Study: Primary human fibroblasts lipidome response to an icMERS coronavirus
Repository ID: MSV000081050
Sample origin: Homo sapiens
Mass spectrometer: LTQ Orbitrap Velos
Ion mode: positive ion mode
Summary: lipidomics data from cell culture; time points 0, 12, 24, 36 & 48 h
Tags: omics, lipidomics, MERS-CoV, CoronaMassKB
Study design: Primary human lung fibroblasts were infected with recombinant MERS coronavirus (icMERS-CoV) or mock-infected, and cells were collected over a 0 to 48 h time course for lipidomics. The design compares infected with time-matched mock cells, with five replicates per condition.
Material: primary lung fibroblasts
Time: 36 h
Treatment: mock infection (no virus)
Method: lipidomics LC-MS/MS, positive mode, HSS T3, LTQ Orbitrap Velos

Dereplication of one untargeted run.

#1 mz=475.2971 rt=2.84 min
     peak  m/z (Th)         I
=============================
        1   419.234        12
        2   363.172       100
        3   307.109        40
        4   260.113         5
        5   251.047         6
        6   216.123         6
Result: Likely formula C28H43O4P ([M+H]+, ion C28H44O4P+). (p = 0.97).
Assigned peaks: 251.047 C12H12O4P+; 307.109 C16H20O4P+; 363.172 C20H28O4P+; 419.234 C24H36O4P+
Possible structures for C28H43O4P [M+H]+ (probability): bis(2,4-ditert-butylphenyl) hydrogen phosphate, CC(C)(C)c1ccc(OP(=O)(O)Oc2ccc(C(C)(C)C)cc2C(C)(C)C)c(C(C)(C)C)c1, p=35%; none of these, p=65%

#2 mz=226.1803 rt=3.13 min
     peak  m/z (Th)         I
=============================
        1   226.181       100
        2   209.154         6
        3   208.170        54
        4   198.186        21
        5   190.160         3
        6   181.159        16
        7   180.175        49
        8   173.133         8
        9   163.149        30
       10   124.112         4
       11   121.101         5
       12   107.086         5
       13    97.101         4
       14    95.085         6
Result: Composition C13H24NO2+; not identified further. (p = 0.99).
Assigned peaks: 95.085 C7H11+; 97.101 C7H13+; 107.086 C8H11+; 121.101 C9H13+; 124.112 C8H14N+; 163.149 C12H19+; 173.133 C13H17+; 180.175 C12H22N+; 181.159 C12H21O+; 190.160 C13H20N+; 198.186 C12H24NO+; 208.170 C13H22NO+; 209.154 C13H21O2+; 226.181 C13H24NO2+ (precursor)

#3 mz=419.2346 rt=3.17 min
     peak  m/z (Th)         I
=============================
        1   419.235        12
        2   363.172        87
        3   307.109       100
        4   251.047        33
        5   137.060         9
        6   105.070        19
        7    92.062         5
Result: Likely formula C24H35O4P ([M+H]+, ion C24H36O4P+). Likely class: Organic phosphoric acids and derivatives. (p = 0.95).
Assigned peaks: 105.070 C8H9+; 251.047 C12H12O4P+; 307.109 C16H20O4P+; 363.172 C20H28O4P+; 419.235 C24H36O4P+ (precursor)
Possible structures for C24H35O4P [M+H]+ (probability): CC(C)(C)c1ccc(OP(=O)(O)Oc2ccccc2C(C)(C)C)c(C(C)(C)C)c1, p=11%; CC(C)(C)c1ccc(OP(=O)(O)Oc2ccc(C(C)(C)C)cc2C(C)(C)C)cc1 (in silico), p=5%; none of these, p=84%

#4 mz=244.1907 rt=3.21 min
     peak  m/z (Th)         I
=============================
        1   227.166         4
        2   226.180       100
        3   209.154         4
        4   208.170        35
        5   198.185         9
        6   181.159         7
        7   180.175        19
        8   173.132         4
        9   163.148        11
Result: Likely formula C13H25NO3 ([M+H]+, ion C13H26NO3+). (p = 0.96).
Assigned peaks: 163.148 C12H19+; 173.132 C13H17+; 180.175 C12H22N+; 181.159 C12H21O+; 198.185 C12H24NO+; 208.170 C13H22NO+; 209.154 C13H21O2+; 226.180 C13H24NO2+
Possible structures for C13H25NO3 [M+H]+ (probability): 13-amino-13-oxotridecanoic acid, NC(=O)CCCCCCCCCCCC(=O)O (in silico), p=8%; N-Undecanoylglycine, CCCCCCCCCCC(=O)NCC(=O)O, p=5%; NCCCC(=O)CCCCCCCCC(=O)O (in silico), p=4%; none of these, p=83%

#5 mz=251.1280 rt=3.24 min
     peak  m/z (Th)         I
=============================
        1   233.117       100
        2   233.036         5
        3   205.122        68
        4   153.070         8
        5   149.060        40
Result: Likely formula C14H18O4 ([M+H]+, ion C14H19O4+). Likely class: Organooxygen compounds. (p = 0.99).
Assigned peaks: 149.060 C9H9O2+; 153.070 C12H9+; 205.122 C13H17O2+; 233.117 C14H17O3+
Possible structures for C14H18O4 [M+H]+ (probability): 5-(4-ethoxyphenyl)-3-methyl-5-oxopentanoic acid, CCOc1ccc(C(=O)CC(C)CC(=O)O)cc1, p=22%; 6-(4-ethoxyphenyl)-6-oxohexanoic acid, CCOc1ccc(C(=O)CCCCC(=O)O)cc1, p=17%; none of these, p=61%

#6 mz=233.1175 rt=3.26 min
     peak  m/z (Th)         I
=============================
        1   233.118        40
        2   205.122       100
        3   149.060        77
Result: Composition C14H17O3+; not identified further. (p = 1.00).
Assigned peaks: 149.060 C9H9O2+; 205.122 C13H17O2+; 233.118 C14H17O3+ (precursor)

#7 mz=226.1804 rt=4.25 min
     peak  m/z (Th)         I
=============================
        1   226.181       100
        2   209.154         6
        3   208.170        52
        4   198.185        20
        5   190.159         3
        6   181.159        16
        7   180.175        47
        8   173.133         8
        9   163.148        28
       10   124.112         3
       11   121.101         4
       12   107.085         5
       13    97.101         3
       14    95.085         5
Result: Composition C13H24NO2+; not identified further. (p = 0.99).
Assigned peaks: 95.085 C7H11+; 97.101 C7H13+; 107.085 C8H11+; 121.101 C9H13+; 124.112 C8H14N+; 163.148 C12H19+; 173.133 C13H17+; 180.175 C12H22N+; 181.159 C12H21O+; 190.159 C13H20N+; 198.185 C12H24NO+; 208.170 C13H22NO+; 209.154 C13H21O2+; 226.181 C13H24NO2+ (precursor)

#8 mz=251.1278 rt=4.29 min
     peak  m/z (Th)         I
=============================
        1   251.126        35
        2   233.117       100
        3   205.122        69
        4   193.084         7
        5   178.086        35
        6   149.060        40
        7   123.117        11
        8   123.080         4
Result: Likely formula C14H18O4 ([M+H]+, ion C14H19O4+). (p = 0.98).
Assigned peaks: 123.080 C8H11O+; 123.117 C9H15+; 149.060 C9H9O2+; 205.122 C13H17O2+; 233.117 C14H17O3+; 251.126 C14H19O4+ (precursor)

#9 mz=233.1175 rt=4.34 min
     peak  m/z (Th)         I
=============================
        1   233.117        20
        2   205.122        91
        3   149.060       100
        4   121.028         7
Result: Composition C14H17O3+; not identified further. (p = 1.00).
Assigned peaks: 121.028 C7H5O2+; 149.060 C9H9O2+; 205.122 C13H17O2+; 233.117 C14H17O3+ (precursor)

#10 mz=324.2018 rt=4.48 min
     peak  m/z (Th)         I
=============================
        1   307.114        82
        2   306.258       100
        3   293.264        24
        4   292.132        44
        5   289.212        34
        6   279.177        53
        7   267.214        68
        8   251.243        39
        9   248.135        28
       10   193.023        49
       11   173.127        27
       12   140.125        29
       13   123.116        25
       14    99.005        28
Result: No annotation.

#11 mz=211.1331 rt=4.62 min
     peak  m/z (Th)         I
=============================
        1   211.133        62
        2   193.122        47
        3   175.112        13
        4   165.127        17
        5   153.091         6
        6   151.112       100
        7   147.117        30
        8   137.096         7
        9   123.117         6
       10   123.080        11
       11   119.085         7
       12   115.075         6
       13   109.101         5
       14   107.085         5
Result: Likely formula C12H18O3 ([M+H]+, ion C12H19O3+). (p = 0.85).
Assigned peaks: 107.085 C8H11+; 109.101 C8H13+; 115.075 C6H11O2+; 119.085 C9H11+; 123.080 C8H11O+; 123.117 C9H15+; 137.096 C9H13O+; 147.117 C11H15+; 151.112 C10H15O+; 153.091 C9H13O2+; 165.127 C11H17O+; 175.112 C12H15O+; 193.122 C12H17O2+; 211.133 C12H19O3+ (precursor)

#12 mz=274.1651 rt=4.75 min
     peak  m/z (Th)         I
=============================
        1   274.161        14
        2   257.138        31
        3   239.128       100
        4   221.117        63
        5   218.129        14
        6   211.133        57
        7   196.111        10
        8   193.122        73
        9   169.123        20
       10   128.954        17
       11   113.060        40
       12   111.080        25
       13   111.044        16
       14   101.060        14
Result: Composition C13H24NO5+; not identified further. (p = 1.00).
Assigned peaks: 101.060 C5H9O2+; 111.044 C6H7O2+; 111.080 C7H11O+; 113.060 C6H9O2+; 169.123 C10H17O2+; 193.122 C12H17O2+; 211.133 C12H19O3+; 221.117 C13H17O3+; 239.128 C13H19O4+; 257.138 C13H21O5+

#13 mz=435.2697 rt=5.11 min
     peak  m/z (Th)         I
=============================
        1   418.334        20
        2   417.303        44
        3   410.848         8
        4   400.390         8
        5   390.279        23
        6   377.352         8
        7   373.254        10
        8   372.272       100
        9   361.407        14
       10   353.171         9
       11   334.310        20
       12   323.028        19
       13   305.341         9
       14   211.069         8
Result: No confident match or formula.

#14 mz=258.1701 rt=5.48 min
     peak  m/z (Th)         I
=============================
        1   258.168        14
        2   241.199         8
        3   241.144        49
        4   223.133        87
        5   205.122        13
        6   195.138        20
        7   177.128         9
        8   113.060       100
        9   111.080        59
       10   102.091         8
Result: Composition C13H24NO4+; not identified further. (p = 1.00).
Assigned peaks: 111.080 C7H11O+; 113.060 C6H9O2+; 177.128 C12H17O+; 195.138 C12H19O2+; 205.122 C13H17O2+; 223.133 C13H19O3+; 241.144 C13H21O4+; 258.168 C13H24NO4+ (precursor)

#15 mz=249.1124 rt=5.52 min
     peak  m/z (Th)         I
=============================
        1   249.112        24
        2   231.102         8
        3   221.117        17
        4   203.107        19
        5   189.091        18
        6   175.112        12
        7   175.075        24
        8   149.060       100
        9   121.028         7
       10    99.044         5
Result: Composition C14H17O4+; not identified further. (p = 1.00).
Assigned peaks: 99.044 C5H7O2+; 121.028 C7H5O2+; 149.060 C9H9O2+; 175.075 C11H11O2+; 175.112 C12H15O+; 189.091 C12H13O2+; 203.107 C13H15O2+; 221.117 C13H17O3+; 231.102 C14H15O3+; 249.112 C14H17O4+ (precursor)

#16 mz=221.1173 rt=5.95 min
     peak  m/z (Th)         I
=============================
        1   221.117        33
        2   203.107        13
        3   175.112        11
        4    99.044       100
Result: Composition C13H17O3+; not identified further. (p = 1.00).
Assigned peaks: 99.044 C5H7O2+; 175.112 C12H15O+; 203.107 C13H15O2+; 221.117 C13H17O3+ (precursor)

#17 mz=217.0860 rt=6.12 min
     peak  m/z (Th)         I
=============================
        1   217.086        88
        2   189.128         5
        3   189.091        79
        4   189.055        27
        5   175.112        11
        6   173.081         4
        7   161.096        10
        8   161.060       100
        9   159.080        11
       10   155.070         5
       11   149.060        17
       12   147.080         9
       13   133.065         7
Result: Composition C13H13O3+; not identified further. (p = 1.00).
Assigned peaks: 133.065 C9H9O+; 147.080 C10H11O+; 149.060 C9H9O2+; 159.080 C11H11O+; 161.060 C10H9O2+; 161.096 C11H13O+; 189.055 C11H9O3+; 189.091 C12H13O2+; 217.086 C13H13O3+ (precursor)

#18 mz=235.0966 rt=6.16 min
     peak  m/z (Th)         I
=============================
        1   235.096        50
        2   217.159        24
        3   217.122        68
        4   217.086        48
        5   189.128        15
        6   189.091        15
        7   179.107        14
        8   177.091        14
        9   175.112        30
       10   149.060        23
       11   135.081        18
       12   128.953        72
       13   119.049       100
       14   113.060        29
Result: Likely formula C13H14O4 ([M+H]+, ion C13H15O4+). (p = 0.91).
Assigned peaks: 113.060 C6H9O2+; 119.049 C8H7O+; 135.081 C9H11O+; 149.060 C9H9O2+; 177.091 C11H13O2+; 179.107 C11H15O2+; 189.091 C12H13O2+; 217.086 C13H13O3+; 235.096 C13H15O4+ (precursor)

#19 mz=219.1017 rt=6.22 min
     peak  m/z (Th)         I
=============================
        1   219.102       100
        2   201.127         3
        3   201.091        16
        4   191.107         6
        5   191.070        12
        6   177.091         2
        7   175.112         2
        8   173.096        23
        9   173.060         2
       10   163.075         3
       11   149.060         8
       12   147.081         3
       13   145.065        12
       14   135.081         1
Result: Composition C13H15O3+; not identified further. (p = 1.00).
Assigned peaks: 135.081 C9H11O+; 145.065 C10H9O+; 147.081 C10H11O+; 149.060 C9H9O2+; 163.075 C10H11O2+; 173.060 C11H9O2+; 173.096 C12H13O+; 175.112 C12H15O+; 177.091 C11H13O2+; 191.070 C11H11O3+; 191.107 C12H15O2+; 201.091 C13H13O2+; 219.102 C13H15O3+ (precursor)

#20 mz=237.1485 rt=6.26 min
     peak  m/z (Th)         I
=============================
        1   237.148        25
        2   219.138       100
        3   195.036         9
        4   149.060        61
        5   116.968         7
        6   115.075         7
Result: Composition C14H21O3+; not identified further. Likely class: Organooxygen compounds. (p = 1.00).
Assigned peaks: 115.075 C6H11O2+; 149.060 C9H9O2+; 219.138 C14H19O2+; 237.148 C14H21O3+ (precursor)

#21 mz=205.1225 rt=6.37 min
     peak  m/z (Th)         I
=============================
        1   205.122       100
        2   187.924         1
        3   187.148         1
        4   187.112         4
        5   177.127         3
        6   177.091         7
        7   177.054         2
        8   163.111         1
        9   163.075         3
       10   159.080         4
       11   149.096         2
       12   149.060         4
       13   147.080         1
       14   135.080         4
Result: Composition C13H17O2+; not identified further. (p = 0.99).
Assigned peaks: 135.080 C9H11O+; 147.080 C10H11O+; 149.060 C9H9O2+; 149.096 C10H13O+; 159.080 C11H11O+; 163.075 C10H11O2+; 163.111 C11H15O+; 177.091 C11H13O2+; 177.127 C12H17O+; 187.112 C13H15O+; 205.122 C13H17O2+ (precursor)

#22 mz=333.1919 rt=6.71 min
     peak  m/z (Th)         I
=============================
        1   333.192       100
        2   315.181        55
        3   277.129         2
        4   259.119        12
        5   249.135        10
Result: Likely formula C17H24N4O3 ([M+H]+, ion C17H25N4O3+). (p = 0.99).
Assigned peaks: 249.135 C12H17N4O2+; 259.119 C13H15N4O2+; 277.129 C13H17N4O3+; 315.181 C17H23N4O2+; 333.192 C17H25N4O3+ (precursor)
Possible structures for C17H24N4O3 [M+H]+ (probability): CN(C)c1cc2c(cc1NC(=O)C(C)(C)C)n(C)c(=O)c(=O)n2C, p=13%; CC(C)c1cnc2c(c1NC(=O)C(C)(C)C)c(=O)n(C)c(=O)n2C, p=7%; CCCc1cnc2c(c1NC(=O)C(C)(C)C)c(=O)n(C)c(=O)n2C, p=5%; none of these, p=75%

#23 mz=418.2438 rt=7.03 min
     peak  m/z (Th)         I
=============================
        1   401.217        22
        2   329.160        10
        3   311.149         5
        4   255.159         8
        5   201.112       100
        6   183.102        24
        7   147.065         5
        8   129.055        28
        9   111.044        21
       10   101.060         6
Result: [M+NH4]+ of C20H32O8. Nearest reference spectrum (AA-BD)2 cylic, O=C1CCCCC(=O)OCCCCOC(=O)CCCCC(=O)OCCCCO1; the fit is partial, so an isomer is as likely.
Assigned peaks: 101.060 C5H9O2+; 111.044 C6H7O2+; 129.055 C6H9O3+; 147.065 C6H11O4+; 183.102 C10H15O3+; 201.112 C10H17O4+; 255.159 C14H23O4+; 401.217 C20H33O8+

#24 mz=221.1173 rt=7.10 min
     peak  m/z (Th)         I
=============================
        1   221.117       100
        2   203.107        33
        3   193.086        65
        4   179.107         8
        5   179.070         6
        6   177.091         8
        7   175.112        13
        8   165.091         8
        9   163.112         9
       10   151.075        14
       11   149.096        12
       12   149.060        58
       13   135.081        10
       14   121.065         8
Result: Composition C13H17O3+; not identified further. (p = 1.00).
Assigned peaks: 121.065 C8H9O+; 135.081 C9H11O+; 149.060 C9H9O2+; 149.096 C10H13O+; 151.075 C9H11O2+; 163.112 C11H15O+; 165.091 C10H13O2+; 175.112 C12H15O+; 177.091 C11H13O2+; 179.070 C10H11O3+; 179.107 C11H15O2+; 193.086 C11H13O3+; 203.107 C13H15O2+; 221.117 C13H17O3+ (precursor)

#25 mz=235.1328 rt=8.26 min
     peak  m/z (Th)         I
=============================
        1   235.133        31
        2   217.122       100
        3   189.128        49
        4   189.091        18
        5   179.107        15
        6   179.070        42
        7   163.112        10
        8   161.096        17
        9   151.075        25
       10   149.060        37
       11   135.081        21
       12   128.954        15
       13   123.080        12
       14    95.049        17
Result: Likely formula C14H18O3 ([M+H]+, ion C14H19O3+). (p = 0.97).
Assigned peaks: 95.049 C6H7O+; 123.080 C8H11O+; 135.081 C9H11O+; 149.060 C9H9O2+; 151.075 C9H11O2+; 161.096 C11H13O+; 163.112 C11H15O+; 179.070 C10H11O3+; 179.107 C11H15O2+; 189.091 C12H13O2+; 189.128 C13H17O+; 217.122 C14H17O2+; 235.133 C14H19O3+ (precursor)
Possible structures for C14H18O3 [M+H]+ (probability): CCOc1ccc(C2(C(=O)O)CC2(C)C)cc1, p=6%; 3-(4-ethoxyphenyl)-4-methylpent-2-enoic acid, CCOc1ccc(C(=CC(=O)O)C(C)C)cc1, p=4%; none of these, p=90%

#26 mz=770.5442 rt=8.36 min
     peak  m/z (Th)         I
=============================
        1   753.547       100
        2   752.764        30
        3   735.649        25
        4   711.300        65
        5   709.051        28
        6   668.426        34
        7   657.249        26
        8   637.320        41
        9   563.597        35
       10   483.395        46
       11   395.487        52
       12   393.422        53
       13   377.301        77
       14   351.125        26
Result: Unassigned.

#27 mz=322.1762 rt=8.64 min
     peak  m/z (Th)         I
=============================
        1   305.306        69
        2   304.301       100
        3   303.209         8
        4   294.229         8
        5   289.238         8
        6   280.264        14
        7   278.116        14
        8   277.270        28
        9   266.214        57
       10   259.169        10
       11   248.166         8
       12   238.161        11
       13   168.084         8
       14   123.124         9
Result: Unassigned.

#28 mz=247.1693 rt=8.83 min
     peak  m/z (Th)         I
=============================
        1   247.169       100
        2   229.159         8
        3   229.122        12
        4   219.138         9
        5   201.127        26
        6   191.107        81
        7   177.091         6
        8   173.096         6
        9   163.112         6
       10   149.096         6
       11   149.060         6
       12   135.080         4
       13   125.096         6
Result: Composition C16H23O2+; not identified further. (p = 1.00).
Assigned peaks: 125.096 C8H13O+; 135.080 C9H11O+; 149.060 C9H9O2+; 149.096 C10H13O+; 163.112 C11H15O+; 173.096 C12H13O+; 177.091 C11H13O2+; 191.107 C12H15O2+; 201.127 C14H17O+; 219.138 C14H19O2+; 229.159 C16H21O+; 247.169 C16H23O2+ (precursor)

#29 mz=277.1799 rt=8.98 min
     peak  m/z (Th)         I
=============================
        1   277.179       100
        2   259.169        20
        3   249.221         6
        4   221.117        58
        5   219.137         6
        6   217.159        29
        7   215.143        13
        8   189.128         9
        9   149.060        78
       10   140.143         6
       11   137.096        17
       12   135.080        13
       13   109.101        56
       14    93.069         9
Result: Composition C17H25O3+; not identified further. (p = 1.00).
Assigned peaks: 93.069 C7H9+; 109.101 C8H13+; 135.080 C9H11O+; 137.096 C9H13O+; 149.060 C9H9O2+; 189.128 C13H17O+; 215.143 C15H19O+; 217.159 C15H21O+; 219.137 C14H19O2+; 221.117 C13H17O3+; 259.169 C17H23O2+; 277.179 C17H25O3+ (precursor)

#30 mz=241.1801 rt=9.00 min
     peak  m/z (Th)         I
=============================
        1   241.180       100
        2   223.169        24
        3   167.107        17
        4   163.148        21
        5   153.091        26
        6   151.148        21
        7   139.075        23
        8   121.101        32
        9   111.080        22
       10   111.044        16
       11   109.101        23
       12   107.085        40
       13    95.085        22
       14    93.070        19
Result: Composition C14H25O3+; not identified further. (p = 1.00).
Assigned peaks: 93.070 C7H9+; 95.085 C7H11+; 107.085 C8H11+; 109.101 C8H13+; 111.044 C6H7O2+; 111.080 C7H11O+; 121.101 C9H13+; 139.075 C8H11O2+; 151.148 C11H19+; 153.091 C9H13O2+; 163.148 C12H19+; 167.107 C10H15O2+; 223.169 C14H23O2+; 241.180 C14H25O3+ (precursor)
